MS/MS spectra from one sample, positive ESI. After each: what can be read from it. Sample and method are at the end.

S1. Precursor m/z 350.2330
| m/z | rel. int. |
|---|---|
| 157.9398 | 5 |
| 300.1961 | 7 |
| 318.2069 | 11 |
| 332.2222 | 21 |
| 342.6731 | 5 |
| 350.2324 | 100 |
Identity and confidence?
The ion is C20H32NO4+. tR 3.8 min.
Annotated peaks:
300.1961 C19H26NO2+
318.2069 C19H28NO3+
332.2222 C20H30NO3+
350.2324 C20H32NO4+ (precursor)
Ranked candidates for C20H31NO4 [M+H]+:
COC1=Cc2c(OC)cc(O)nc2C(O)CCCCCCCCCC1 (in silico), p=0.06
COC1(C)C=CC2(CO)C3CC4OCOC4CC3CN3CCCC1C32, p=0.05
other, p=0.89

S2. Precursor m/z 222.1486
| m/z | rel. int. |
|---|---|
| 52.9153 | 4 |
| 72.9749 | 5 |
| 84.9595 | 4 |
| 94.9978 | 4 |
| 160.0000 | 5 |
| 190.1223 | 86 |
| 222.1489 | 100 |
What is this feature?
The ion is C13H20NO2+. tR 3.0 min.
Annotated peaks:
190.1223 C12H16NO+
222.1489 C13H20NO2+ (precursor)

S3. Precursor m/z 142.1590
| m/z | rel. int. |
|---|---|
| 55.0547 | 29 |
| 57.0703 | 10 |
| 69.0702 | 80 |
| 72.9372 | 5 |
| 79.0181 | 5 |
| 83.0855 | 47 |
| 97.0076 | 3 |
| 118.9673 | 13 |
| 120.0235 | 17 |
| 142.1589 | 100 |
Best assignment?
The ion is C9H20N+. tR 4.4 min.
Annotated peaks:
55.0547 C4H7+
57.0703 C4H9+
69.0702 C5H9+
83.0855 C6H11+
142.1589 C9H20N+ (precursor)

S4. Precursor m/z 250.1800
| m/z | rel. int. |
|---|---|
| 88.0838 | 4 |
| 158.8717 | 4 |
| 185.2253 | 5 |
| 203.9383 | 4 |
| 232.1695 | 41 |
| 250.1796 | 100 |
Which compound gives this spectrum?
The ion is C15H24NO2+. tR 3.1 min.
Annotated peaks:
232.1695 C15H22NO+
250.1796 C15H24NO2+ (precursor)

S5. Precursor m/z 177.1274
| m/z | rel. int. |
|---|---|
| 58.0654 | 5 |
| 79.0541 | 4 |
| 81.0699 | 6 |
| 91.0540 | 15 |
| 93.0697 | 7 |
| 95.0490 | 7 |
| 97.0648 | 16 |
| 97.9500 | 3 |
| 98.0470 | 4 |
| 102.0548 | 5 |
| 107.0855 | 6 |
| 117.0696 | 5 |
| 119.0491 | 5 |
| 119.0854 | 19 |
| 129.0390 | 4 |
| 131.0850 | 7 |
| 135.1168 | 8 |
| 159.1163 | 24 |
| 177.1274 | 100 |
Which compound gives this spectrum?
The ion is C12H17O+. tR 4.1 min.
Annotated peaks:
79.0541 C6H7+
81.0699 C6H9+
91.0540 C7H7+
93.0697 C7H9+
95.0490 C6H7O+
97.0648 C6H9O+
107.0855 C8H11+
117.0696 C9H9+
119.0491 C8H7O+
119.0854 C9H11+
131.0850 C10H11+
135.1168 C10H15+
159.1163 C12H15+
177.1274 C12H17O+ (precursor)

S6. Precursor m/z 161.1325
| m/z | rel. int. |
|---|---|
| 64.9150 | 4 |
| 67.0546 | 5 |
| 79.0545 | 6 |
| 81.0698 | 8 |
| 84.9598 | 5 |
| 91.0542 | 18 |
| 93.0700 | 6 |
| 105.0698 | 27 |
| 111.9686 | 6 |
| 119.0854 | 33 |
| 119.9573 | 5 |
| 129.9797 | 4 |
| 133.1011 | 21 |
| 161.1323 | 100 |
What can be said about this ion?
The ion is C12H17+. tR 4.7 min.
Annotated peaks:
67.0546 C5H7+
79.0545 C6H7+
81.0698 C6H9+
91.0542 C7H7+
93.0700 C7H9+
105.0698 C8H9+
119.0854 C9H11+
133.1011 C10H13+
161.1323 C12H17+ (precursor)

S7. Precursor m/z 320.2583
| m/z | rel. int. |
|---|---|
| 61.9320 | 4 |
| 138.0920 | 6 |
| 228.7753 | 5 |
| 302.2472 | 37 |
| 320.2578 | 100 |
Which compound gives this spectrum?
The ion is C20H34NO2+. tR 4.8 min.
Annotated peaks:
138.0920 C8H12NO+
302.2472 C20H32NO+
320.2578 C20H34NO2+ (precursor)
Ranked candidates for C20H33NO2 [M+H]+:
CC(O)C1CCC2C3CCC4NC(=O)CCC4(C)C3CCC12C, p=0.11
CC1CC2(C)C3CCC4(C)CCCC4C3C(O)CC2N(C)C1=O, p=0.07
CC1CC2C3CCC4N(C)C(=O)CC(O)C4(C)C3CCC2(C)C1, p=0.04
CC12CCCC1C1CCC3CC(=O)NC(CO)CC3(C)C1CC2, p=0.03
other, p=0.75

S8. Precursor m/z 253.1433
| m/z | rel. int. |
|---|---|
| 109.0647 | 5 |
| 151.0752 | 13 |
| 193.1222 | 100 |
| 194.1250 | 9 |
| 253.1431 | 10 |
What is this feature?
Likely formula C14H20O4 ([M+H]+, ion C14H21O4+). tR 5.0 min.
Annotated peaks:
109.0647 C7H9O+
151.0752 C9H11O2+
193.1222 C12H17O2+
253.1431 C14H21O4+ (precursor)

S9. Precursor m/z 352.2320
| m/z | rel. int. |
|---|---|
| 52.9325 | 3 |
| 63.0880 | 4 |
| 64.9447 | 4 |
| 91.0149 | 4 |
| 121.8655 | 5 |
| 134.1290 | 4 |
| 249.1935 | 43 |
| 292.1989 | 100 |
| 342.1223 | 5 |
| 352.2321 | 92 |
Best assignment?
No confident match or formula. tR 3.6 min.

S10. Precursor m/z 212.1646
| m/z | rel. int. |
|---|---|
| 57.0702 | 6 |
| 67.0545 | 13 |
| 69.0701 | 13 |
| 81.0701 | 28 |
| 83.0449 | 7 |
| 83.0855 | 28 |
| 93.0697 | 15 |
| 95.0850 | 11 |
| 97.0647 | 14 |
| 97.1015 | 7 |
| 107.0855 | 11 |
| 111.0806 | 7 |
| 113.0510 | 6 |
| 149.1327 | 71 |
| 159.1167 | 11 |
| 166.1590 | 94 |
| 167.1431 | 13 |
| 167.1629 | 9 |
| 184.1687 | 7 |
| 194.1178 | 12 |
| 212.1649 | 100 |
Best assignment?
The ion is C12H22NO2+. tR 3.9 min.
Annotated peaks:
57.0702 C4H9+
67.0545 C5H7+
69.0701 C5H9+
81.0701 C6H9+
83.0855 C6H11+
93.0697 C7H9+
95.0850 C7H11+
97.0647 C6H9O+
97.1015 C7H13+
107.0855 C8H11+
111.0806 C7H11O+
149.1327 C11H17+
159.1167 C12H15+
166.1590 C11H20N+
167.1431 C11H19O+
184.1687 C11H22NO+
212.1649 C12H22NO2+ (precursor)

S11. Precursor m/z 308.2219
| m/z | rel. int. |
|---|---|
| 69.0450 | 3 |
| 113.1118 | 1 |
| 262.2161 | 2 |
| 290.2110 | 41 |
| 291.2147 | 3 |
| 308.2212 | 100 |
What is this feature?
Likely formula C18H29NO3 ([M+H]+, ion C18H30NO3+). tR 3.9 min.
Annotated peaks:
262.2161 C17H28NO+
290.2110 C18H28NO2+
308.2212 C18H30NO3+ (precursor)
Ranked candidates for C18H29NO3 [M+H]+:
1-hydroxy-12-(5-hydroxy-6-methylpyridin-2-yl)dodecan-6-one, Cc1nc(CCCCCCC(=O)CCCCCO)ccc1O, p=0.06
12-(4-hydroxyanilino)dodecanoic acid, O=C(O)CCCCCCCCCCCNc1ccc(O)cc1, p=0.04
O=C(O)CC1(CN2CC3(CCCCC3)CC2=O)CCCCC1, p=0.03
other, p=0.87

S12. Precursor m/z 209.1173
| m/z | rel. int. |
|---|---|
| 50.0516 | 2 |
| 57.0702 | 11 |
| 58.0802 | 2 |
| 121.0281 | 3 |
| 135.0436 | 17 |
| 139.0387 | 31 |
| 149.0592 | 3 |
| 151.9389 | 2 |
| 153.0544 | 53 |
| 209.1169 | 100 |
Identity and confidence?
The ion is C12H17O3+. tR 4.5 min.
Annotated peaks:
57.0702 C4H9+
121.0281 C7H5O2+
135.0436 C8H7O2+
139.0387 C7H7O3+
149.0592 C9H9O2+
153.0544 C8H9O3+
209.1169 C12H17O3+ (precursor)
Ranked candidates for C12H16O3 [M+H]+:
1-(2,4-dihydroxyphenyl)-3-methylpentan-1-one, CCC(C)CC(=O)c1ccc(O)cc1O, p=0.21
1-(2,4-dihydroxyphenyl)-3,3-dimethylbutan-1-one, CC(C)(C)CC(=O)c1ccc(O)cc1O, p=0.03
other, p=0.76

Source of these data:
Source: Mus musculus
Acquired on: Q Exactive
Latitude and longitude as deposited: 40.10 N, 107.25 W
Treatment: vehicle (borate-buffered saline)
Social defeat: no (home cage control)
Time: day 64
Strain: C57BL/6N
Setting: normal light:dark cycle
Material: blood plasma
Method: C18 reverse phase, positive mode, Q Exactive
Project: ONR Primary - plasma
